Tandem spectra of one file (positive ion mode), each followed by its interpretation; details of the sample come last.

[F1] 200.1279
55.0547:43[C4H7+ loss of C6H11NO3] 67.0545:9[C5H7+ loss of C5H11NO3] 69.0338:6[C4H5O+ loss of C6H13NO2] 69.0701:9[C5H9+ loss of C5H9NO3] 76.0395:100[C2H6NO2+ loss of C8H12O] 79.0543:6[C6H7+ loss of C4H11NO3] 81.0699:8[C6H9+ loss of C4H9NO3] 83.0856:25[C6H11+ loss of C4H7NO3] 95.0854:8[C7H11+ loss of C3H7NO3] 97.1011:88[C7H13+ loss of C3H5NO3] 98.1043:4 107.0854:10[C8H11+ loss of C2H7NO3] 112.1120:26[C7H14N+ loss of C3H4O3] 123.0801:2 125.0960:49[C8H13O+ loss of C2H5NO2] 135.0076:3 154.1225:10[C9H16NO+ loss of CH2O2] 158.1175:8[C8H16NO2+ loss of C2H2O] 200.1279:29[precursor]
Call: The ion is C10H18NO3+. Confidence 1.00. tR 204 s.

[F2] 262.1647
61.0401:4 67.0546:6 79.0544:4[C6H7+ loss of C6H17NO5] 81.0699:7[C6H9+ loss of C6H15NO5] 91.0542:5[C7H7+ loss of C5H17NO5] 93.0697:6[C7H9+ loss of C5H15NO5] 95.0854:3[C7H11+ loss of C5H13NO5] 97.0648:3 107.0491:4[C7H7O+ loss of C5H17NO4] 107.0854:11[C8H11+ loss of C4H13NO5] 109.0646:3[C7H9O+ loss of C5H15NO4] 111.0439:7[C6H7O2+ loss of C6H17NO3] 119.0853:4[C9H11+ loss of C3H13NO5] 121.1011:52[C9H13+ loss of C3H11NO5] 122.1044:3 127.0388:5 129.0545:30 131.0854:11[C10H11+ loss of C2H13NO5] 144.0809:4 145.1012:8[C11H13+ loss of CH11NO5] 149.0961:35[C10H13O+ loss of C2H11NO4] 163.1118:8[C11H15O+ loss of CH9NO4] 167.1067:96[C10H15O2+ loss of C2H9NO3] 168.1099:5 173.0960:7 181.1222:3[C11H17O2+ loss of CH7NO3] 185.1172:71[C10H17O3+ loss of C2H7NO2] 186.1202:4 191.1066:28[C12H15O2+ loss of H9NO3] 209.1172:50[C12H17O3+ loss of 2 H2O + NH3] 210.1206:4 216.1022:19 216.1493:10 227.1278:100[C12H19O4+ loss of H2O + NH3] 228.1314:5 245.1369:8
Call: Level 3: related to the [M+NH4]+ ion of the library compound, CCCCCCC(C(=O)O)C(O)CC(=O)O, with +C (+12.0000 Da). 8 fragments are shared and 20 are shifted. Likely C12H20O5, observed as [M+NH4]+. The formula is firmer than the structure. tR 204 s.

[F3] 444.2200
85.0285:7[C4H5O2+] 109.0647:19[C7H9O+] 109.1011:5[C8H13+] 123.0802:4 127.0751:3 131.0854:2 133.1012:5[C10H13+] 135.0803:9[C9H11O+] 137.0596:19[C8H9O2+] 145.1013:2 151.0753:100[C9H11O2+] 152.0787:5 173.1325:9[C13H17+] 175.0755:3 191.1068:4 191.1429:30[C13H19O+] 209.1535:19[C13H21O2+] 229.1222:4[C15H17O2+] 233.1538:2 247.1326:33[C15H19O3+ loss of C6H15NO6] 248.1359:2 251.1295:4 265.1429:22[C15H21O4+ loss of C6H13NO5]
Call: Likely formula C21H30O9 ([M+NH4]+, ion C21H34NO9+). Confidence 0.94. tR 204 s.
Structure candidates for C21H30O9 [M+NH4]+, most likely first: gamma-CEHC Glc, Cc1c(OC2OC(CO)C(O)C(O)C2O)cc2c(c1C)OC(C)(CCC(=O)O)CC2 (0.37); not listed (0.63)

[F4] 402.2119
61.0400:4 71.0493:3 81.0699:3 85.0286:6[C4H5O2+] 85.0649:4[C5H9O+] 91.0539:4 93.0698:3 95.0491:3 95.0854:5[C7H11+] 97.0647:3 102.0914:2 105.0698:6[C8H9+] 107.0854:4 109.0648:76[C7H9O+] 109.1011:16[C8H13+] 114.0661:5 119.0854:3 121.1011:8[C9H13+] 123.0440:2 123.0803:9[C8H11O+] 131.0856:11[C10H11+] 133.1011:28[C10H13+] 135.0804:31[C9H11O+] 141.0181:3 145.1013:10[C11H13+] 147.1169:5[C11H15+] 149.0963:4 153.0912:3 173.0966:4 173.1324:38[C13H17+] 191.1067:26[C12H15O2+] 191.1429:100[C13H19O+] 192.1468:6 209.1536:52[C13H21O2+ loss of C6H11NO6] 210.1566:3 225.1466:4
Call: Likely formula C19H28O8 ([M+NH4]+, ion C19H32NO8+). Confidence 0.91. tR 205 s.

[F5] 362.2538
67.0545:20[C5H7+] 69.0701:9[C5H9+] 76.0395:100[C2H6NO2+] 79.0541:7[C6H7+] 81.0699:46[C6H9+] 83.0856:11[C6H11+] 93.0698:14[C7H9+] 95.0854:64[C7H11+] 97.1011:7[C7H13+] 107.0856:17[C8H11+] 109.1011:58[C8H13+] 119.0854:10[C9H11+] 121.1011:24[C9H13+] 123.1167:19[C9H15+] 125.0963:7[C8H13O+] 131.0851:8[C10H11+] 133.1009:15[C10H13+] 135.1166:21[C10H15+] 137.0961:8[C9H13O+] 139.1118:8[C9H15O+] 145.1008:12[C11H13+] 147.1165:7[C11H15+] 149.1327:12[C11H17+] 151.1115:9[C10H15O+] 159.1165:11[C12H15+] 173.1327:7[C13H17+ loss of C5H19NO6] 180.1019:32[C10H14NO2+ loss of C8H22O4] 215.1795:24[C16H23+ loss of C2H13NO6] 233.1898:37[C16H25O+ loss of C2H11NO5] 251.2002:68[C16H27O2+ loss of C2H9NO4] 252.2039:7 269.2116:8[C16H29O3+ loss of C2H7NO3] 280.2267:23[C17H30NO2+ loss of CH6O4] 303.1700:7 308.2210:30[C18H30NO3+ loss of 3 H2O] 326.2320:47[C18H32NO4+ loss of 2 H2O]
Call: Likely formula C18H35NO6 ([M+H]+, ion C18H36NO6+). Likely class: Carboxylic acids and derivatives. Confidence 0.99. tR 205 s.
Structure candidates for C18H35NO6 [M+H]+, most likely first: O=C(O)CNC(=O)CCCCCCCC(O)C(O)CCCCCCO (in silico) (0.16); not listed (0.84)

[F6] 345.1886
60.0812:5 61.0400:2 67.0546:2[C5H7+] 69.0702:3[C5H9+] 72.0811:13 76.0394:3 81.0701:6[C6H9+] 84.0443:2 85.0285:24[C4H5O2+] 88.0392:2 91.0538:2 93.0696:2[C7H9+] 95.0853:5[C7H11+] 105.0697:2 107.0854:3[C8H11+] 109.1013:3[C8H13+] 119.0851:2[C9H11+] 121.1012:3[C9H13+] 123.1167:5[C9H15+] 130.0501:4 133.1012:2 137.1323:4[C10H17+] 147.1169:3[C11H15+ loss of C4H15NaO7] 149.1326:2[C11H17+ loss of C4H13NaO7] 165.1270:2[C11H17O+ loss of C4H13NaO6] 167.1428:2 169.1220:3[C10H17O2+ loss of C5H13NaO5] 201.1481:2 264.1591:11 265.1615:4 269.1742:3[C15H25O4+ loss of H5NaO3] 273.1669:46[C12H26NaO5+ loss of C3H4O2] 274.1696:3 285.1109:4 327.1679:2 345.1882:100[precursor]
Call: Likely formula C15H30O7 ([M+Na]+, ion C15H30NaO7+). Likely class: Organooxygen compounds. This ion alone may not settle the call. Confidence 0.90. tR 206 s.

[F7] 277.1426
81.0699:56[C6H9+ loss of C10H12O4] 91.0541:16[C7H7+ loss of C9H14O4] 93.0698:30[C7H9+ loss of C9H12O4] 95.0855:19[C7H11+ loss of C9H10O4] 105.0698:53[C8H9+ loss of C8H12O4] 107.0855:17[C8H11+ loss of C8H10O4] 119.0855:32[C9H11+ loss of C7H10O4] 121.0647:18[C8H9O+ loss of C8H12O3] 129.0698:16[C10H9+ loss of C6H12O4] 131.0854:36[C10H11+ loss of C6H10O4] 133.1011:17[C10H13+ loss of C6H8O4] 143.0855:42[C11H11+ loss of C5H10O4] 145.1011:37[C11H13+ loss of C5H8O4] 147.1168:28[C11H15+ loss of C5H6O4] 155.0854:23 157.1011:30[C12H13+ loss of C4H8O4] 159.1168:89[C12H15+ loss of C4H6O4] 161.1324:61[C12H17+ loss of C4H4O4] 169.1011:24[C13H13+ loss of C3H8O4] 171.0804:18[C12H11O+ loss of C4H10O3] 171.1166:45[C13H15+ loss of C3H6O4] 173.1324:44 185.1324:50[C14H17+ loss of C2H4O4] 187.1116:20[C13H15O+ loss of C3H6O3] 189.1272:22[C13H17O+ loss of C3H4O3] 195.1168:44[C15H15+ loss of CH6O4] 201.1272:72 202.1349:59 203.1427:22[C14H19O+ loss of C2H2O3] 213.1274:59[C15H17O+ loss of CH2O2 + H2O] 215.1430:16[C15H19O+ loss of CH2O3] 223.1116:16[C16H15O+ loss of 3 H2O] 231.1378:39[C15H19O2+ loss of CH2O2] 241.1222:53[C16H17O2+ loss of 2 H2O] 259.1325:61[C16H19O3+ loss of H2O] 277.1427:100[precursor]
Call: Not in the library, but it fragments like Damsin (C=C1C(=O)OC2C1CCC(C)C1CCC(=O)C12C) offset by +27.9949 = +CO. 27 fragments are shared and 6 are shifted. Formula C16H20O4, [M+H]+. The scaffold is a hypothesis. tR 206 s.

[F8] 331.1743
69.0702:20[C5H9+] 81.0700:88[C6H9+] 83.0856:19[C6H11+] 85.0284:20[C4H5O2+] 93.0698:32[C7H9+] 95.0854:29[C7H11+] 105.0698:61[C8H9+] 107.0854:24[C8H11+] 109.1011:20[C8H13+] 111.1167:32[C8H15+] 119.0854:20[C9H11+] 121.0647:23[C8H9O+] 121.1011:17[C9H13+] 123.1167:27[C9H15+] 135.1167:18[C10H15+ loss of C6H12O7] 137.1324:29[C10H17+ loss of C6H10O7] 141.0181:22[C6H5O4+ loss of C10H22O3] 147.1167:100[C11H15+ loss of C5H12O7] 149.1324:54[C11H17+ loss of C5H10O7] 159.1168:38[C12H15+ loss of C4H12O7] 161.1324:53[C12H17+ loss of C4H10O7] 165.1273:46[C11H17O+ loss of C5H10O6] 171.1167:19[C13H15+ loss of C3H12O7] 173.1324:20[C13H17+ loss of C3H10O7] 185.1324:33[C14H17+ loss of C2H10O7] 189.1272:45[C13H17O+ loss of C3H10O6] 195.1167:19[C15H15+ loss of CH12O7] 201.1271:20[C14H17O+ loss of C2H10O6] 203.1429:23[C14H19O+ loss of C2H8O6] 213.1272:34[C15H17O+ loss of CH10O6] 231.1379:23[C15H19O2+ loss of CH8O5] 233.1533:18[C15H21O2+ loss of CH6O5] 241.1220:27[C16H17O2+ loss of H10O5] 259.1324:28[C16H19O3+ loss of H8O4] 277.1427:53[C16H21O4+ loss of 3 H2O] 295.1532:42[C16H23O5+ loss of 2 H2O]
Call: Tentative composition C16H27O7+. This ion alone may not settle the call. Confidence 0.74. tR 206 s.

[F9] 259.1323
81.0699:18[C6H9+ loss of C10H10O3] 91.0542:12[C7H7+ loss of C9H12O3] 93.0700:14[C7H9+ loss of C9H10O3] 95.0855:15[C7H11+ loss of C9H8O3] 105.0698:17[C8H9+ loss of C8H10O3] 107.0855:11[C8H11+ loss of C8H8O3] 119.0854:14[C9H11+ loss of C7H8O3] 123.0439:11[C7H7O2+ loss of C9H12O] 129.0698:15[C10H9+ loss of C6H10O3] 131.0855:17[C10H11+ loss of C6H8O3] 143.0856:37[C11H11+ loss of C5H8O3] 145.1012:11[C11H13+ loss of C5H6O3] 155.0854:34[C12H11+ loss of C4H8O3] 156.0935:10[C12H12+•] 157.1012:21[C12H13+ loss of C4H6O3] 159.0805:12[C11H11O+ loss of C5H8O2] 159.1161:12[C12H15+ loss of C4H4O3] 161.0596:17[C10H9O2+ loss of C6H10O] 169.1012:20[C13H13+ loss of C3H6O3] 171.0803:36[C12H11O+ loss of C4H8O2] 171.1167:38[C13H15+ loss of C3H4O3] 175.0747:11[C11H11O2+ loss of C5H8O] 180.0930:14[C14H12+•] 183.1168:15[C14H15+ loss of C2H4O3] 185.1324:48[C14H17+ loss of C2H2O3] 189.0544:48[C11H9O3+ loss of C5H10] 195.1167:65[C15H15+ loss of CH2O2 + H2O] 197.1326:12[C15H17+ loss of CH2O3] 199.0760:10[C13H11O2+ loss of C3H8O] 199.1116:16[C14H15O+ loss of C2H4O2] 213.1273:94[C15H17O+ loss of CH2O2] 215.1432:11[C15H19O+ loss of CO2] 223.1121:26[C16H15O+ loss of 2 H2O] 231.1344:10 241.1220:79[C16H17O2+ loss of H2O] 259.1323:100[precursor]
Call: The ion is C16H19O3+. Confidence 1.00. Co-elutes with F7, which gives this ion as a fragment: possibly formed in the source. tR 207 s.

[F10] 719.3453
81.0700:3 163.0000:3 195.1354:52[C10H20NaO2+] 196.1389:2 199.0211:6[C6H8NaO6+] 217.0319:14[C6H10NaO7+] 371.1676:100[C16H28NaO8+] 372.1708:8
Call: The ion is C32H56NaO16+. Confidence 0.98. tR 207 s.

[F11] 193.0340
61.0288:8[C2H5O2+ loss of C4H4O5] 73.0286:63[C3H5O2+ loss of C3H4O5] 83.0128:17[C4H3O2+ loss of C2H6O5] 91.0389:3 101.0232:100[C4H5O3+ loss of C2H4O4] 105.0698:2 111.0075:5[C5H3O3+ loss of CH6O4] 119.0338:12[C4H7O4+ loss of C2H2O3] 129.0181:7[C5H5O4+ loss of CH2O2 + H2O] 133.1010:6 147.0286:4[C5H7O5+ loss of CH2O2] 147.1167:2 175.1114:2
Call: Likely formula C6H8O7 ([M+H]+, ion C6H9O7+). Confidence 0.97. tR 207 s.
Structure candidates for C6H8O7 [M+H]+, most likely first: Glucaro-1,4-lactone, O=C1OC(C(O)C(=O)O)C(O)C1O (0.30); 3-hydroxypropane-1,1,3-tricarboxylic acid, O=C(O)C(O)CC(C(=O)O)C(=O)O (0.06); Isocitric acid, O=C(O)CC(C(=O)O)C(O)C(=O)O (0.05); galactaro-1,5-lactone, O=C1OC(C(=O)O)C(O)C(O)C1O (0.05); not listed (0.54)

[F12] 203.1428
55.0547:6[C4H7+ loss of C10H12O] 60.0448:17 79.0543:9[C6H7+ loss of C8H12O] 81.0336:7[C5H5O+ loss of C9H14] 81.0699:31[C6H9+ loss of C8H10O] 84.0444:6 91.0542:8[C7H7+ loss of C7H12O] 93.0698:18[C7H9+ loss of C7H10O] 95.0854:10[C7H11+ loss of C7H8O] 105.0698:21[C8H9+ loss of C6H10O] 107.0853:14[C8H11+ loss of C6H8O] 109.0647:6[C7H9O+ loss of C7H10] 114.1277:12 119.0856:21[C9H11+ loss of C5H8O] 121.0647:17[C8H9O+ loss of C6H10] 121.1011:12[C9H13+ loss of C5H6O] 126.0548:9 129.0699:11[C10H9+ loss of C4H10O] 131.0851:6[C10H11+ loss of C4H8O] 132.9692:6 133.1008:9[C10H13+ loss of C4H6O] 138.0548:12 143.0855:47[C11H11+ loss of C3H8O] 145.1014:7[C11H13+ loss of C3H6O] 147.0803:21[C10H11O+ loss of C4H8] 147.1167:12[C11H15+ loss of C3H4O] 157.1012:27[C12H13+ loss of C2H6O] 159.1168:16[C12H15+ loss of C2H4O] 161.0957:10[C11H13O+ loss of C3H6] 161.1328:7[C12H17+ loss of C2H2O] 170.1086:6 175.1482:8[C13H19+ loss of CO] 184.1332:9 185.1324:88[C14H17+ loss of H2O] 186.1361:6 203.1430:100[precursor]
Call: The ion is C14H19O+. Confidence 1.00. Co-elutes with F7, which gives this ion as a fragment: possibly formed in the source. tR 208 s.

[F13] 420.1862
67.0544:3 72.0811:3 81.0699:7[C6H9+] 83.0492:5[C5H7O+] 85.0285:4 85.0648:9[C5H9O+] 93.0698:3 95.0491:24[C6H7O+] 95.0853:2 99.0439:22[C5H7O2+] 105.0698:16[C8H9+] 107.0855:4[C8H11+] 109.0648:10[C7H9O+] 109.1011:23[C8H13+] 119.0854:9[C9H11+] 121.1010:18[C9H13+] 127.0752:37[C7H11O2+] 135.1168:7[C10H15+] 145.1011:30[C11H13+] 147.1167:57[C11H15+] 148.1196:3 149.0960:4 163.1116:60[C11H15O+] 164.1146:3 167.1061:3 173.0961:7[C12H13O+] 181.1221:21[C11H17O2+] 191.1065:100[C12H15O2+] 192.1097:6 209.0611:3 209.1171:56[C12H17O3+] 210.1203:3 227.1277:68[C12H19O4+ loss of C6H11NO6] 228.1312:3 385.1478:3
Call: Likely formula C18H26O10 ([M+NH4]+, ion C18H30NO10+). Confidence 0.97. tR 208 s.

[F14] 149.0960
55.0182:1 57.0340:1 67.0545:1 69.0338:4[C4H5O+ loss of C6H8] 79.0543:4[C6H7+ loss of C4H6O] 81.0699:2[C6H9+ loss of C4H4O] 86.0600:4 91.0542:10[C7H7+ loss of C3H6O] 93.0698:17[C7H9+ loss of C3H4O] 94.0731:1 95.0491:2[C6H7O+ loss of C4H6] 103.0541:1[C8H7+ loss of C2H6O] 105.0335:1[C7H5O+ loss of C3H8] 105.0698:3[C8H9+ loss of C2H4O] 107.0855:3[C8H11+ loss of C2H2O] 108.0439:1 116.0620:2 119.0854:3[C9H11+ loss of CH2O] 121.0648:3[C8H9O+ loss of C2H4] 121.1011:9[C9H13+ loss of CO] 123.0803:1 126.0549:1 129.0698:3 131.0854:26[C10H11+ loss of H2O] 132.0888:2 134.0728:1 147.0802:2 149.0961:100[precursor]
Call: The ion is C10H13O+. Confidence 1.00. tR 210 s.

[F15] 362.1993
67.0545:13[C5H7+] 76.0395:15[C2H6NO2+] 81.0700:27[C6H9+] 85.0284:17[C4H5O2+] 93.0699:33[C7H9+] 95.0854:29[C7H11+] 105.0698:11[C8H9+] 107.0854:22[C8H11+] 109.1011:16[C8H13+] 121.1010:28[C9H13+] 122.0268:13[C3H8NO2S+] 123.1166:10[C9H15+] 131.0858:13[C10H11+] 135.0801:16[C9H11O+] 135.1167:14[C10H15+] 145.1012:9[C11H13+] 149.0965:20[C10H13O+] 153.0908:15[C9H13O2+] 161.1325:12[C12H17+] 163.1481:34[C12H19+ loss of C5H13NO5S] 167.1068:12[C10H15O2+ loss of C7H17NO3S] 177.1637:33[C13H21+ loss of C4H11NO5S] 180.1016:33[C10H14NO2+ loss of C7H18O3S] 185.1179:15[C10H17O3+ loss of C7H15NO2S] 186.0910:9[C12H12NO+ loss of C5H20O4S] 187.1478:29[C14H19+ loss of C3H13NO5S] 205.1585:43[C14H21O+ loss of C3H11NO4S] 221.1532:12[C14H21O2+ loss of C3H11NO3S] 223.1692:100[C14H23O2+ loss of C3H9NO3S] 224.1729:9 251.2001:12[C16H27O2+ loss of CH5NO3S] 255.1391:17 326.2315:8 344.1886:9[C17H30NO4S+ loss of H2O] 345.1708:11 362.1982:16[precursor]
Call: Likely formula C17H31NO5S ([M+H]+, ion C17H32NO5S+). Confidence 0.90. tR 210 s.

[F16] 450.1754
61.0400:4 69.0701:2 81.0700:5[C6H9+] 84.0808:3 85.0284:2 86.0964:14[C5H12N+] 112.0756:6[C6H10NO+] 119.0854:2 123.0439:5[C7H7O2+] 135.1167:5[C10H15+] 147.0439:4[C9H7O2+] 152.1069:6[C9H14NO+] 161.0596:5[C10H9O2+] 161.1324:3 171.0438:3 177.1272:2 189.0545:69[C11H9O3+] 190.0576:3 195.1377:4[C12H19O2+] 203.1427:3 221.1534:3 239.1636:2 274.1432:100[C16H20NO3+ loss of C6H8O6] 275.1467:8 450.1755:27[precursor]
Call: Likely formula C22H27NO9 ([M+H]+, ion C22H28NO9+). Likely class: Organooxygen compounds. Confidence 0.96. tR 211 s.
Structure candidates for C22H27NO9 [M+H]+, most likely first: O=C(O)C1OC(Oc2cc(C=CC=CC(=O)N3CCCCC3)ccc2O)C(O)C(O)C1O (0.17); O=C(O)C1OC(Oc2ccc(C=CC=CC(=O)N3CCCCC3)cc2O)C(O)C(O)C1O (in silico) (0.06); not listed (0.77)

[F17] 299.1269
60.0812:7 61.0400:4 67.0546:3 81.0700:3 85.0284:100[C4H5O2+] 86.0317:5 93.0698:3 95.0853:4 107.0490:22[C7H7O+ loss of C11H12O3] 109.1011:10[C8H13+ loss of C10H6O4] 119.0856:3 133.0647:27[C9H9O+ loss of C9H10O3] 137.0960:8[C9H13O+ loss of C9H6O3] 144.1023:2 145.0648:3 149.0596:2 157.0496:5[C7H9O4+ loss of C11H10] 164.0834:3 239.1277:14 240.1316:3 245.0963:2 257.0692:3 263.1057:5[C18H15O2+ loss of 2 H2O] 281.1156:2
Call: The ion is C18H19O4+. Confidence 1.00. tR 211 s.

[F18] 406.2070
61.0400:27 69.0701:8[C5H9+] 79.0543:6[C6H7+] 81.0700:58[C6H9+] 85.0286:4[C4H5O2+] 86.0962:3 93.0698:19[C7H9+] 95.0854:14[C7H11+] 97.0647:5[C6H9O+] 107.0855:21[C8H11+] 111.1168:3 121.0646:6[C8H9O+] 121.1011:10[C9H13+] 125.0597:5[C7H9O2+] 125.0963:3 133.1012:12[C10H13+] 135.1167:100[C10H15+] 136.1202:5 139.0753:17[C8H11O2+] 139.1117:4 141.0180:9[C6H5O4+] 149.1324:33[C11H17+] 151.0751:4[C9H11O2+] 159.1171:13[C12H15+] 177.1274:41[C12H17O+] 177.1634:10[C13H21+] 189.0544:6[C11H9O3+] 195.1378:76[C12H19O2+] 195.1739:11[C13H23O+] 196.1411:5 213.1482:16[C12H21O3+ loss of C6H11NO6] 213.1834:7 231.1362:4 233.0267:12 274.1429:10[C16H20NO3+ loss of C2H12O6] 322.0743:3
Call: Likely formula C18H28O9 ([M+NH4]+, ion C18H32NO9+). Confidence 0.96. tR 211 s.

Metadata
Source: Homo sapiens
Acquired on: Q Exactive
Preparation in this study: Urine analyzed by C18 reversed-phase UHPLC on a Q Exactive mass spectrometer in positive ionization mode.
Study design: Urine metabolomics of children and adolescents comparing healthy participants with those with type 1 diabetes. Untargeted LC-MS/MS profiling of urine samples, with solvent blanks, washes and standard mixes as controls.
Material: urine
Clinical group: type 1 diabetes
Method: C18 RP-UHPLC positive mode, Q Exactive
Title: SEED Grants - - Urine
